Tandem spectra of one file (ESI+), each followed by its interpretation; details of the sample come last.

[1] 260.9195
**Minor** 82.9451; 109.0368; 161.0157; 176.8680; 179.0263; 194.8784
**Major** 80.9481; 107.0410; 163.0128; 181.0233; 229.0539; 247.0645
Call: No annotation. RT 45 s.

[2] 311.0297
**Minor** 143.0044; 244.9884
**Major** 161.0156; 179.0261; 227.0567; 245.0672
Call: No confident match or formula. RT 47 s.

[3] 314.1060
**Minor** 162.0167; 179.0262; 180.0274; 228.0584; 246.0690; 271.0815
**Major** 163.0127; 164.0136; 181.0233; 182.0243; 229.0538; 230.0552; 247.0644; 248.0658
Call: Unknown. RT 46 s.

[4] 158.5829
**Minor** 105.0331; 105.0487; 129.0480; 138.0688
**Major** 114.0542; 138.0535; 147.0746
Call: Not annotated. RT 50 s.

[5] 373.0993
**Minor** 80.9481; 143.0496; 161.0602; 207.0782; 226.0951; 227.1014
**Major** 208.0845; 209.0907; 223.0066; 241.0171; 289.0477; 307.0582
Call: No annotation. RT 47 s.

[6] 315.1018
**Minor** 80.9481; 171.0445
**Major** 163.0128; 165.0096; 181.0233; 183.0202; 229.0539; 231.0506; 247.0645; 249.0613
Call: No confident match or formula. RT 45 s.

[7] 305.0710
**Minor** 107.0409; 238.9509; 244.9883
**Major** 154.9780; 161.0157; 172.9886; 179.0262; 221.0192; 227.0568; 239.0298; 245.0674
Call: Unassigned. RT 51 s.

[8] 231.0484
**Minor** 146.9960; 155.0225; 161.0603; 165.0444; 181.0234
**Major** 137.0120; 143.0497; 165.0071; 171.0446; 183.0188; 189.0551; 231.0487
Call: No confident match or formula. RT 49 s.

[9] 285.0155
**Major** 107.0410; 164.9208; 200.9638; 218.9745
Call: Unassigned. RT 52 s.

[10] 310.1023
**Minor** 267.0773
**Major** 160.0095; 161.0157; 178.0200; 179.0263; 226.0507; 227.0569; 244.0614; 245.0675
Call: No confident match or formula. RT 47 s.

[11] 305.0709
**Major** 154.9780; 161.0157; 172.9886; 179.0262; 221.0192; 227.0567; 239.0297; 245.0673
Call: No confident match or formula. RT 45 s.

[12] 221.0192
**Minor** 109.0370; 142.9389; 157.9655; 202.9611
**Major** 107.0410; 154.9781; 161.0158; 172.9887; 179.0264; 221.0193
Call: No confident match or formula. RT 47 s.

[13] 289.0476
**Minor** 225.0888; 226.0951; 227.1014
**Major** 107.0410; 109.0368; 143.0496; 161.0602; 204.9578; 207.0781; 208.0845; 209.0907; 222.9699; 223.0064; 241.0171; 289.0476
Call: No annotation. RT 49 s.

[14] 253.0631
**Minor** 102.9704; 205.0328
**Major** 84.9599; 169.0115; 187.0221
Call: No confident match or formula. RT 50 s.

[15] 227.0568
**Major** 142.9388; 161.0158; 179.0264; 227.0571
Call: No confident match or formula. RT 49 s.

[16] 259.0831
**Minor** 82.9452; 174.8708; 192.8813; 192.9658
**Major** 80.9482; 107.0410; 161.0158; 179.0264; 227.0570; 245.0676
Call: No confident match or formula. RT 48 s.

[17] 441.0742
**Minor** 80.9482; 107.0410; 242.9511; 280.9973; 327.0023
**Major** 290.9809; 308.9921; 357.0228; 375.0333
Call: Not annotated. RT 51 s.

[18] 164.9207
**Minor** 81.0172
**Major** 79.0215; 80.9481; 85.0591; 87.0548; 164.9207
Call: No confident match or formula. RT 46 s.

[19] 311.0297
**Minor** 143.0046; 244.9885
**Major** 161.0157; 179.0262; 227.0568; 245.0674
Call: Unknown. RT 48 s.

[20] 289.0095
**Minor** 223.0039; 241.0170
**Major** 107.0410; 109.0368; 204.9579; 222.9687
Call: No annotation. RT 44 s.

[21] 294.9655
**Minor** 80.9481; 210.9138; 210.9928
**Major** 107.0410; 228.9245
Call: No annotation. RT 50 s.

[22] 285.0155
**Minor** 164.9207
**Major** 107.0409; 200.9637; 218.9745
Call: Unknown. RT 45 s.

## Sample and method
Source given for the study: environmental samples
Acquired on: Q Exactive
Material: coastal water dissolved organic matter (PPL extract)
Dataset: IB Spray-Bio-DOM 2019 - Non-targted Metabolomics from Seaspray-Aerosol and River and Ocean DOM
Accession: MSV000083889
